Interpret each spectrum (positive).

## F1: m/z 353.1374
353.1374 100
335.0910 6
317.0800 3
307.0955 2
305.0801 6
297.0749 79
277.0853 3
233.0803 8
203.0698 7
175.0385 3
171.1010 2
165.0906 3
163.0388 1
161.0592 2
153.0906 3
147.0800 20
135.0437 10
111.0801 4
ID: C21H21O5+; most likely C21H20O5 as [M+H]+. No structure assigned. Estimated probability 0.94. Retention 3.9 min.
Candidates for C21H20O5 [M+H]+, with the chance of each: 0.18 Gancaonin G, COc1cc2occ(-c3ccc(O)cc3)c(=O)c2c(O)c1CC=C(C)C; 0.04 COc1cc(O)c2c(=O)c(-c3ccc(O)cc3)coc2c1CC=C(C)C; 0.78 none of these
Assigned peaks: 111.0801: C7H11O+; 135.0437: C8H7O2+; 147.0800: C10H11O+; 203.0698: C12H11O3+; 233.0803: C13H13O4+; 297.0749: C17H13O5+; 305.0801: C19H13O4+; 353.1374: precursor

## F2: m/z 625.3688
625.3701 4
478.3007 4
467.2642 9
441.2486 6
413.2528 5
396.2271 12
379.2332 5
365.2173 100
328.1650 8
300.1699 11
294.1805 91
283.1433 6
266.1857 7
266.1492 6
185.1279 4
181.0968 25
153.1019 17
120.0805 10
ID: C33H49N6O6+; most likely C33H48N6O6 as [M+H]+. No structure assigned. Class: Carboxylic acids and derivatives. Estimated probability 0.99. Retention 3.9 min.
Assigned peaks: 120.0805: C8H10N+; 153.1019: C8H13N2O+; 181.0968: C9H13N2O2+; 185.1279: C9H17N2O2+; 266.1492: C13H20N3O3+; 266.1857: C14H24N3O2+; 283.1433: C17H19N2O2+; 294.1805: C15H24N3O3+; 300.1699: C17H22N3O2+; 328.1650: C18H22N3O3+; 365.2173: C18H29N4O4+; 379.2332: C19H31N4O4+; 396.2271: C23H30N3O3+; 413.2528: C23H33N4O3+; 441.2486: C24H33N4O4+; 467.2642: C26H35N4O4+; 625.3701: precursor

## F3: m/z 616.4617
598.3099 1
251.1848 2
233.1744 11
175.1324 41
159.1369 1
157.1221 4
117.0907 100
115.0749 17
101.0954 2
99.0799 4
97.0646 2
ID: [M+NH4]+ of C30H62O11: PPG (10), CC(O)COC(C)COC(C)COC(C)COC(C)COC(C)COC(C)COC(C)COC(C)COC(C)CO, or an isomer much like it. Class: Organooxygen compounds. Estimated probability 0.95. Retention 4.0 min.
Candidates for C30H62O11 [M+NH4]+, with the chance of each: 0.48 PPG (10), CC(O)COC(C)COC(C)COC(C)COC(C)COC(C)COC(C)COC(C)COC(C)COC(C)CO; 0.10 CC(O)COC(C)COC(C)COC(C)COC(C)COCC(C)OCC(C)OCC(C)OCC(C)OCC(C)O; 0.42 none of these
Assigned peaks: 115.0749: C6H11O2+; 117.0907: C6H13O2+; 175.1324: C9H19O3+; 233.1744: C12H25O4+

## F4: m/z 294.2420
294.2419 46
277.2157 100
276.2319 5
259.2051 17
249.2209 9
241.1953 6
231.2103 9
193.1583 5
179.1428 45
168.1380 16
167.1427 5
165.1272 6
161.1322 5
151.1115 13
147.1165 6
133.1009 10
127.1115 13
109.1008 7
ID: Ion formula C18H32NO2+; adduct and structure open. Estimated probability 1.00. Retention 4.1 min.
Assigned peaks: 109.1008: C8H13+; 127.1115: C8H15O+; 133.1009: C10H13+; 147.1165: C11H15+; 151.1115: C10H15O+; 161.1322: C12H17+; 165.1272: C11H17O+; 167.1427: C11H19O+; 168.1380: C10H18NO+; 179.1428: C12H19O+; 193.1583: C13H21O+; 231.2103: C17H27+; 241.1953: C18H25+; 249.2209: C17H29O+; 259.2051: C18H27O+; 276.2319: C18H30NO+; 277.2157: C18H29O2+; 294.2419: precursor

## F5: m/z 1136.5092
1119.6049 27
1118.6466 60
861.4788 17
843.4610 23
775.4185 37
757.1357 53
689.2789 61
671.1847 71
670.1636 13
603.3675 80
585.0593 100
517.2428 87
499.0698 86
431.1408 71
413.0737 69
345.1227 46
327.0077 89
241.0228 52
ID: Not annotated. Retention 4.2 min.

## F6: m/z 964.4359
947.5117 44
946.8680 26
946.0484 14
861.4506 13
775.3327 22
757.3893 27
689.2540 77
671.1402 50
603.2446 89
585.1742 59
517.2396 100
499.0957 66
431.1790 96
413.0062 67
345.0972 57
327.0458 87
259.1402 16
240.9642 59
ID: Not annotated. Retention 4.3 min.

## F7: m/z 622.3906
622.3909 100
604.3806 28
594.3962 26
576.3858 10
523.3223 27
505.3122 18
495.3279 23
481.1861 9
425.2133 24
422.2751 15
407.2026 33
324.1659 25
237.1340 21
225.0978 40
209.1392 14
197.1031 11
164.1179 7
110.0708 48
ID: C30H52N7O7+; most likely C30H51N7O7 as [M+H]+. No structure assigned. Estimated probability 0.92. Retention 4.8 min.
Assigned peaks: 110.0708: C5H8N3+; 164.1179: C9H14N3+; 197.1031: C8H13N4O2+; 209.1392: C10H17N4O+; 225.0978: C9H13N4O3+; 237.1340: C11H17N4O2+; 324.1659: C14H22N5O4+; 407.2026: C18H27N6O5+; 422.2751: C21H36N5O4+; 425.2133: C18H29N6O6+; 495.3279: C24H43N6O5+; 505.3122: C25H41N6O5+; 523.3223: C25H43N6O6+; 576.3858: C29H50N7O5+; 594.3962: C29H52N7O6+; 604.3806: C30H50N7O6+; 622.3909: precursor

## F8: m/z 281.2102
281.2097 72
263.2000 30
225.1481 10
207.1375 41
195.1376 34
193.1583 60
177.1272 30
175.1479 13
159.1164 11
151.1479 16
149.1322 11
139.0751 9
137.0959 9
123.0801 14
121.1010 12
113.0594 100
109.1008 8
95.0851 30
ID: Ion formula C17H29O3+; adduct and structure open. Estimated probability 0.98. Retention 5.0 min.
Assigned peaks: 95.0851: C7H11+; 109.1008: C8H13+; 113.0594: C6H9O2+; 121.1010: C9H13+; 123.0801: C8H11O+; 137.0959: C9H13O+; 139.0751: C8H11O2+; 149.1322: C11H17+; 151.1479: C11H19+; 175.1479: C13H19+; 177.1272: C12H17O+; 193.1583: C13H21O+; 195.1376: C12H19O2+; 207.1375: C13H19O2+; 225.1481: C13H21O3+; 263.2000: C17H27O2+; 281.2097: precursor

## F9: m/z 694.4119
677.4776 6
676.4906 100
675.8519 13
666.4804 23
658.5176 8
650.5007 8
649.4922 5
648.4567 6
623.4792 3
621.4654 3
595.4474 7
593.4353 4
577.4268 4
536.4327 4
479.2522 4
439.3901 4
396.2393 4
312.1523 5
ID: Unknown. Retention 5.0 min.

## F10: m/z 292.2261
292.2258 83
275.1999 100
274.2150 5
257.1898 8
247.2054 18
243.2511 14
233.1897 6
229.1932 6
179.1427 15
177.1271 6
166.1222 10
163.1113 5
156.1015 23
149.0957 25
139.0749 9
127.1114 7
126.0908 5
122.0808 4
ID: Ion formula C18H30NO2+; adduct and structure open. Estimated probability 0.97. Retention 5.1 min.
Assigned peaks: 126.0908: C7H12NO+; 127.1114: C8H15O+; 139.0749: C8H11O2+; 149.0957: C10H13O+; 156.1015: C8H14NO2+; 163.1113: C11H15O+; 166.1222: C10H16NO+; 177.1271: C12H17O+; 179.1427: C12H19O+; 233.1897: C16H25O+; 247.2054: C17H27O+; 257.1898: C18H25O+; 274.2150: C18H28NO+; 275.1999: C18H27O2+; 292.2258: precursor

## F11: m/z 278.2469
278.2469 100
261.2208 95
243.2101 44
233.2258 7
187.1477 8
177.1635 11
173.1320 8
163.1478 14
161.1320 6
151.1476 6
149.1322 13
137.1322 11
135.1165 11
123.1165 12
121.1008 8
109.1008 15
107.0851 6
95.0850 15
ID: Ion formula C18H32NO+; adduct and structure open. Estimated probability 0.99. Retention 5.1 min.
Assigned peaks: 95.0850: C7H11+; 107.0851: C8H11+; 109.1008: C8H13+; 121.1008: C9H13+; 123.1165: C9H15+; 135.1165: C10H15+; 137.1322: C10H17+; 149.1322: C11H17+; 151.1476: C11H19+; 161.1320: C12H17+; 163.1478: C12H19+; 177.1635: C13H21+; 233.2258: C17H29+; 243.2101: C18H27+; 261.2208: C18H29O+; 278.2469: precursor

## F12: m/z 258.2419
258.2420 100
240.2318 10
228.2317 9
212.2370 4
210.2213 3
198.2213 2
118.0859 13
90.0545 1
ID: Ion formula C15H32NO2+; adduct and structure open. Estimated probability 1.00. Retention 5.6 min.
Assigned peaks: 90.0545: C3H8NO2+; 118.0859: C5H12NO2+; 198.2213: C13H28N+; 210.2213: C14H28N+; 212.2370: C14H30N+; 228.2317: C14H30NO+; 240.2318: C15H30NO+; 258.2420: precursor

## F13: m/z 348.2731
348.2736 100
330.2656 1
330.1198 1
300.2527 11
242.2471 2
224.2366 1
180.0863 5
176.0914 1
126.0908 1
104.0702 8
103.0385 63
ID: Ion formula probably C18H38NO5+. Estimated probability 0.50. Retention 5.6 min.
Assigned peaks: 103.0385: C4H7O3+; 104.0702: C4H10NO2+; 180.0863: C6H14NO5+; 300.2527: C17H34NO3+; 348.2736: precursor

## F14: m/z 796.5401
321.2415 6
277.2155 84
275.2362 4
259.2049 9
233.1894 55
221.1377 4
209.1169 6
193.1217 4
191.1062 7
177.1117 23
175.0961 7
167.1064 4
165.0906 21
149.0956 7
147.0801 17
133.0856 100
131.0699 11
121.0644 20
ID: C40H78NO14+; most likely C40H74O14 as [M+NH4]+. No structure assigned. Estimated probability 0.92. Retention 5.7 min.
Candidates for C40H74O14 [M+NH4]+, with the chance of each: 0.46 Triton X-100.13, CC(C)(C)CC(C)(C)c1ccc(OCCOCCOCCOCCOCCOCCOCCOCCOCCOCCOCCOCCOCCO)cc1; 0.13 CCCCCCCCc1ccc(OCCOCCOCCOCCOCCOCCOCCOCCOCCOCCOCCOCCOCCO)cc1; 0.41 none of these
Assigned peaks: 121.0644: C8H9O+; 131.0699: C6H11O3+; 133.0856: C6H13O3+; 147.0801: C10H11O+; 149.0956: C10H13O+; 165.0906: C10H13O2+; 175.0961: C8H15O4+; 177.1117: C8H17O4+; 191.1062: C12H15O2+; 193.1217: C12H17O2+; 209.1169: C12H17O3+; 233.1894: C16H25O+; 259.2049: C18H27O+; 275.2362: C19H31O+; 277.2155: C18H29O2+; 321.2415: C20H33O3+

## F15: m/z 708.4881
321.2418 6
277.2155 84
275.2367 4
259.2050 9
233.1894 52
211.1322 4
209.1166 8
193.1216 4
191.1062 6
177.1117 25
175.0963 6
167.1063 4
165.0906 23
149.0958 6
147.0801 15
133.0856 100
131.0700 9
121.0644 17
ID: C36H70NO12+; most likely C36H66O12 as [M+NH4]+. No structure assigned. Estimated probability 0.90. Retention 5.8 min.
Candidates for C36H66O12 [M+NH4]+, with the chance of each: 0.44 Octoxynol-11, CC(C)(C)CC(C)(C)c1ccc(OCCOCCOCCOCCOCCOCCOCCOCCOCCOCCOCCO)cc1; 0.20 CCCCCCCCc1ccc(OCCOCCOCCOCCOCCOCCOCCOCCOCCOCCOCCO)cc1; 0.36 none of these
Assigned peaks: 121.0644: C8H9O+; 131.0700: C6H11O3+; 133.0856: C6H13O3+; 147.0801: C10H11O+; 149.0958: C10H13O+; 165.0906: C10H13O2+; 175.0963: C8H15O4+; 177.1117: C8H17O4+; 191.1062: C12H15O2+; 209.1166: C12H17O3+; 233.1894: C16H25O+; 259.2050: C18H27O+; 275.2367: C19H31O+; 277.2155: C18H29O2+; 321.2418: C20H33O3+

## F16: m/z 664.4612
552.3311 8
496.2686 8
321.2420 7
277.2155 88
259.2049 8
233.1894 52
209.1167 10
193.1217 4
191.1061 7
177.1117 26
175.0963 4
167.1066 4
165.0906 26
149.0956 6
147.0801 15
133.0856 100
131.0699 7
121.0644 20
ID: C34H66NO11+; most likely C34H62O11 as [M+NH4]+. No structure assigned. Class: Benzene and substituted derivatives. Estimated probability 0.97. Retention 5.9 min.
Candidates for C34H62O11 [M+NH4]+, with the chance of each: 0.47 Oxtoxynol-10, CC(C)(C)CC(C)(C)c1ccc(OCCOCCOCCOCCOCCOCCOCCOCCOCCOCCO)cc1; 0.09 CCCCCCCCc1ccc(OCCOCCOCCOCCOCCOCCOCCOCCOCCOCCO)cc1; 0.03 CCCCCC(C)(C)c1ccc(OCCOCCOCCOCCOCCOCCOCCOCCOCCOCCO)cc1; 0.41 none of these
Assigned peaks: 121.0644: C8H9O+; 131.0699: C6H11O3+; 133.0856: C6H13O3+; 147.0801: C10H11O+; 149.0956: C10H13O+; 165.0906: C10H13O2+; 167.1066: C10H15O2+; 175.0963: C8H15O4+; 177.1117: C8H17O4+; 191.1061: C12H15O2+; 209.1167: C12H17O3+; 233.1894: C16H25O+; 259.2049: C18H27O+; 277.2155: C18H29O2+; 321.2420: C20H33O3+

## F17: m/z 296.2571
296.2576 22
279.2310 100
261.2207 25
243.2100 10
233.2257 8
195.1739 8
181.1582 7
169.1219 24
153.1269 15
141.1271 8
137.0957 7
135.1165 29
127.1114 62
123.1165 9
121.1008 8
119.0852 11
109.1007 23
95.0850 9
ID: Ion formula C18H34NO2+; adduct and structure open. Estimated probability 0.98. Retention 6.0 min.
Assigned peaks: 95.0850: C7H11+; 109.1007: C8H13+; 119.0852: C9H11+; 121.1008: C9H13+; 123.1165: C9H15+; 127.1114: C8H15O+; 135.1165: C10H15+; 137.0957: C9H13O+; 141.1271: C9H17O+; 153.1269: C10H17O+; 169.1219: C10H17O2+; 181.1582: C12H21O+; 195.1739: C13H23O+; 233.2257: C17H29+; 243.2100: C18H27+; 261.2207: C18H29O+; 279.2310: C18H31O2+; 296.2576: precursor

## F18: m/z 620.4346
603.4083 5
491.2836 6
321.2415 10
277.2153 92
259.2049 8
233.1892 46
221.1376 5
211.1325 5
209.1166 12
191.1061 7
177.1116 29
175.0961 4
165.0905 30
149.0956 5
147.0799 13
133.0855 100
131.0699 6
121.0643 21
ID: C32H62NO10+; most likely C32H58O10 as [M+NH4]+. No structure assigned. Estimated probability 1.00. Retention 6.0 min.
Candidates for C32H58O10 [M+NH4]+, with the chance of each: 0.44 Igepal CA, CC(C)(C)CC(C)(C)c1ccc(OCCOCCOCCOCCOCCOCCOCCOCCOCCO)cc1; 0.14 CCCCCCCCc1ccc(OCCOCCOCCOCCOCCOCCOCCOCCOCCO)cc1; 0.42 none of these
Assigned peaks: 121.0643: C8H9O+; 131.0699: C6H11O3+; 133.0855: C6H13O3+; 147.0799: C10H11O+; 149.0956: C10H13O+; 165.0905: C10H13O2+; 177.1116: C8H17O4+; 191.1061: C12H15O2+; 209.1166: C12H17O3+; 211.1325: C12H19O3+; 221.1376: C10H21O5+; 233.1892: C16H25O+; 259.2049: C18H27O+; 277.2153: C18H29O2+; 321.2415: C20H33O3+; 491.2836: C24H43O10+; 603.4083: C32H59O10+

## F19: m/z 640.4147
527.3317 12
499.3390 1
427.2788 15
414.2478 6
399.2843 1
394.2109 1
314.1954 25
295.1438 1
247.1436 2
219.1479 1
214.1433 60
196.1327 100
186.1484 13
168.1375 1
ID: Putatively Enniatin B (C33H57N3O9, [M+H]+): CC(C)C1OC(=O)C(C(C)C)N(C)C(=O)C(C(C)C)OC(=O)C(C(C)C)N(C)C(=O)C(C(C)C)OC(=O)C(C(C)C)N(C)C1=O. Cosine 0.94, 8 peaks. Retention 6.0 min.
Assigned peaks: 168.1375: C10H18NO+; 186.1484: C10H20NO2+; 196.1327: C11H18NO2+; 214.1433: C11H20NO3+; 314.1954: C16H28NO5+; 399.2843: C21H39N2O5+; 414.2478: C21H36NO7+; 427.2788: C22H39N2O6+; 527.3317: C27H47N2O8+

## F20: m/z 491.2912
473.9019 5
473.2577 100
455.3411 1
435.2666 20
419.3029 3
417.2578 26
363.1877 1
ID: No confident match or formula. Retention 6.1 min.

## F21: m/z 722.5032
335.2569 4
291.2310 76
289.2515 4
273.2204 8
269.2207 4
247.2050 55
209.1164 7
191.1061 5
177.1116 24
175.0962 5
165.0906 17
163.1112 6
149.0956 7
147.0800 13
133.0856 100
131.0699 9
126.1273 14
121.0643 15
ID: Ion formula C37H72NO12+; adduct and structure open. Class: Phenol ethers. Estimated probability 0.99. Retention 6.4 min.
Assigned peaks: 121.0643: C8H9O+; 131.0699: C6H11O3+; 133.0856: C6H13O3+; 147.0800: C10H11O+; 149.0956: C10H13O+; 163.1112: C11H15O+; 165.0906: C10H13O2+; 175.0962: C8H15O4+; 177.1116: C8H17O4+; 191.1061: C12H15O2+; 209.1164: C12H17O3+; 247.2050: C17H27O+; 273.2204: C19H29O+; 289.2515: C20H33O+; 291.2310: C19H31O2+

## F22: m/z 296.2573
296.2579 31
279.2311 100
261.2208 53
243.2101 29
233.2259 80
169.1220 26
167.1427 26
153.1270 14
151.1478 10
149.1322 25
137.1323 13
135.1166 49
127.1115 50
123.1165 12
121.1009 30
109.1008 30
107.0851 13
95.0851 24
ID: Ion formula C18H34NO2+; adduct and structure open. Estimated probability 1.00. Retention 6.4 min.
Assigned peaks: 95.0851: C7H11+; 107.0851: C8H11+; 109.1008: C8H13+; 121.1009: C9H13+; 123.1165: C9H15+; 127.1115: C8H15O+; 135.1166: C10H15+; 137.1323: C10H17+; 149.1322: C11H17+; 151.1478: C11H19+; 153.1270: C10H17O+; 167.1427: C11H19O+; 169.1220: C10H17O2+; 233.2259: C17H29+; 243.2101: C18H27+; 261.2208: C18H29O+; 279.2311: C18H31O2+; 296.2579: precursor

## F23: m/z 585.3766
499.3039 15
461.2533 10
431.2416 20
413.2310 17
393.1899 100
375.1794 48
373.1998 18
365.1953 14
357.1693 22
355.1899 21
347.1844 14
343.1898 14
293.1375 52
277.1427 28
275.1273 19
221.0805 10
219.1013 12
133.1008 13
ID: C35H53O7+; most likely C35H52O7 as [M+H]+. No structure assigned. Estimated probability 0.94. Retention 6.7 min.
Assigned peaks: 133.1008: C10H13+; 219.1013: C13H15O3+; 221.0805: C12H13O4+; 275.1273: C16H19O4+; 277.1427: C16H21O4+; 293.1375: C16H21O5+; 343.1898: C21H27O4+; 347.1844: C20H27O5+; 355.1899: C22H27O4+; 357.1693: C21H25O5+; 365.1953: C20H29O6+; 373.1998: C22H29O5+; 375.1794: C21H27O6+; 393.1899: C21H29O7+; 413.2310: C25H33O5+; 431.2416: C25H35O6+; 461.2533: C26H37O7+; 499.3039: C30H43O6+

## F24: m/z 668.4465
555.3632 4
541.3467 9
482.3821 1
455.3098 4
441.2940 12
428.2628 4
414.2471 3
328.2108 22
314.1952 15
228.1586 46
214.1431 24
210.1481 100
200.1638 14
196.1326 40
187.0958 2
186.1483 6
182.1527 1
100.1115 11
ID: Ion formula C35H62N3O9+; adduct and structure open. Class: Peptidomimetics. Estimated probability 1.00. Retention 6.7 min.
Assigned peaks: 100.1115: C6H14N+; 186.1483: C10H20NO2+; 196.1326: C11H18NO2+; 200.1638: C11H22NO2+; 210.1481: C12H20NO2+; 214.1431: C11H20NO3+; 228.1586: C12H22NO3+; 314.1952: C16H28NO5+; 328.2108: C17H30NO5+; 428.2628: C22H38NO7+; 441.2940: C23H41N2O6+; 455.3098: C24H43N2O6+; 541.3467: C28H49N2O8+

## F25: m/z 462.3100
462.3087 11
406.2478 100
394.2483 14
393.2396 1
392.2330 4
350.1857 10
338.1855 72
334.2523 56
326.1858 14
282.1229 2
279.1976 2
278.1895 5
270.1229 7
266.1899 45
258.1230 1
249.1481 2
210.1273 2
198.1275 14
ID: C29H39N3O2, [M+H]+: echinulin or an isomer (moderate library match). C=CC(C)(C)c1[nH]c2c(CC=C(C)C)cc(CC=C(C)C)cc2c1CC1NC(=O)C(C)NC1=O. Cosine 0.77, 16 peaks. Retention 6.9 min.
Assigned peaks: 198.1275: C14H16N+; 210.1273: C15H16N+; 266.1899: C19H24N+; 270.1229: C15H16N3O2+; 278.1895: C20H24N+; 282.1229: C16H16N3O2+; 326.1858: C19H24N3O2+; 334.2523: C24H32N+; 338.1855: C20H24N3O2+; 350.1857: C21H24N3O2+; 392.2330: C24H30N3O2+; 394.2483: C24H32N3O2+; 406.2478: C25H32N3O2+; 462.3087: precursor

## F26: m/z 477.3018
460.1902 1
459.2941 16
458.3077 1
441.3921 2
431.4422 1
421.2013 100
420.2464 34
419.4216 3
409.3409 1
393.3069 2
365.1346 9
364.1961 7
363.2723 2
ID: No annotation. Retention 7.0 min.

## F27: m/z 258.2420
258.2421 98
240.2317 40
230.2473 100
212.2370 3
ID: C15H32NO2+; most likely C15H31NO2 as [M+H]+. No structure assigned. Estimated probability 0.95. Retention 7.0 min.
Assigned peaks: 230.2473: C14H32NO+; 240.2317: C15H30NO+; 258.2421: precursor

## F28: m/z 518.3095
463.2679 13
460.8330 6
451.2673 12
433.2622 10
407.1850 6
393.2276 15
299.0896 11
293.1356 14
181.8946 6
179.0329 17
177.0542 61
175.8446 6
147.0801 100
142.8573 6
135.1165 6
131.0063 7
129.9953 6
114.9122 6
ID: Not annotated. Retention 7.2 min.

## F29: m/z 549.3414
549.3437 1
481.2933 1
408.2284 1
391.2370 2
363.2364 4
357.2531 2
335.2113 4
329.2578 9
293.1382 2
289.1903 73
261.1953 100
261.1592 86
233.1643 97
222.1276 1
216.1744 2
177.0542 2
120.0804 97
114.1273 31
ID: C32H45N4O4+; most likely C32H44N4O4 as [M+H]+. No structure assigned. Class: Carboxylic acids and derivatives. Estimated probability 0.94. Retention 7.3 min.
Assigned peaks: 114.1273: C7H16N+; 120.0804: C8H10N+; 233.1643: C14H21N2O+; 261.1592: C15H21N2O2+; 261.1953: C16H25N2O+; 289.1903: C17H25N2O2+; 329.2578: C21H33N2O+; 335.2113: C22H27N2O+; 363.2364: C19H31N4O3+; 549.3437: precursor

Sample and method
Source given for the study: soil microbial community
MS platform: LTQ Orbitrap Velos Pro
Material: arid grassland soil
Method: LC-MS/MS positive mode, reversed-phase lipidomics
Treatment: dry soil, no rewetting
Time: 0 min after wet-up
Study: Influence of drought and wet-up on the soil lipidome (PNNL Soils SFA)
Accession: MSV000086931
